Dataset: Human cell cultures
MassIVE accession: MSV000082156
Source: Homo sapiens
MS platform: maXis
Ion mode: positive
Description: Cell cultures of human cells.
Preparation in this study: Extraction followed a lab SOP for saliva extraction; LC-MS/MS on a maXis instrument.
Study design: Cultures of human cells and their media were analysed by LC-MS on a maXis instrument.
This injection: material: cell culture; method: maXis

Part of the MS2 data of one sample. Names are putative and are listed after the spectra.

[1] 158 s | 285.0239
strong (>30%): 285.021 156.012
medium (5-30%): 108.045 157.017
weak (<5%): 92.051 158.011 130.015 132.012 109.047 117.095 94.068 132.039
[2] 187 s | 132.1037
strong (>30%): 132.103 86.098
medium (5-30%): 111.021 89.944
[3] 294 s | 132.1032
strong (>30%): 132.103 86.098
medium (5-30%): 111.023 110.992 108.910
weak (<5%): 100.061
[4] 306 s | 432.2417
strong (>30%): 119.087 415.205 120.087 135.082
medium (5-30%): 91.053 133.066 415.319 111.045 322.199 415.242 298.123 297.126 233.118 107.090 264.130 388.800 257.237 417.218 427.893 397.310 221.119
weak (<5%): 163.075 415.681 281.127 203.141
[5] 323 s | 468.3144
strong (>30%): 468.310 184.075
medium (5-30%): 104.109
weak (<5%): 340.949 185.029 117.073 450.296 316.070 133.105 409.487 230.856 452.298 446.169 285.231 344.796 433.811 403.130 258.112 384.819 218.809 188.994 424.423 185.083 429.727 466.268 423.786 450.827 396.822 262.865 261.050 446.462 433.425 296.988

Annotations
1 (285.0239): Sulfachloropyridazine, Nc1ccc(S(=O)(=O)Nc2ccc(Cl)nn2)cc1; C10H9ClN4O2S, [M+H]+. No standard was run. Class: Benzene and substituted derivatives.
Peak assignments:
  92.051: C6H6N+ (*c1ccc(N)cc1)
  108.045: C6H6NO+
  156.012: C6H6NO2S+ (*S(=O)(=O)c1ccc(N)cc1)
  285.021: precursor
Structure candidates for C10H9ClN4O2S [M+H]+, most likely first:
  Sulfachloropyridazine, Nc1ccc(S(=O)(=O)Nc2ccc(Cl)nn2)cc1 (0.91)
  Sulfaclozine, Nc1ccc(S(=O)(=O)Nc2cncc(Cl)n2)cc1 (0.04)
  not listed (0.05)
2 (132.1037): Likely formula C6H13NO2 ([M+H]+, ion C6H14NO2+). Class: Carboxylic acids and derivatives.
Peak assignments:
  86.098: C5H12N+ loss of CH2O2
  132.103: precursor
Structure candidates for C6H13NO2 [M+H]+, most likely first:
  Isoleucine, CCC(C)C(N)C(=O)O (0.30)
  Leucine, CC(C)CC(N)C(=O)O (0.05)
  not listed (0.65)
3 (132.1032): Likely formula C6H13NO2 ([M+H]+, ion C6H14NO2+). Class: Carboxylic acids and derivatives.
Peak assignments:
  86.098: C5H12N+ loss of CH2O2
  132.103: precursor
Structure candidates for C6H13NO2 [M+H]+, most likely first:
  Isoleucine, CCC(C)C(N)C(=O)O (0.30)
  Leucine, CC(C)CC(N)C(=O)O (0.05)
  not listed (0.65)
4 (432.2417): The ion is C24H34NO6+.
Peak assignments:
  91.053: C7H7+
  111.045: C6H7O2+
  119.087: C9H11+
  133.066: C9H9O+
  135.082: C9H11O+
  221.119: C13H17O3+
  233.118: C14H17O3+
5 (468.3144): The ion is C22H47NO7P+. Class: Glycerophospholipids.
Peak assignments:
  185.083: C9H13O4+
  188.994: C6H6O5P+
  258.112: C8H21NO6P+
  450.296: C22H45NO6P+ loss of H2O
  468.310: precursor
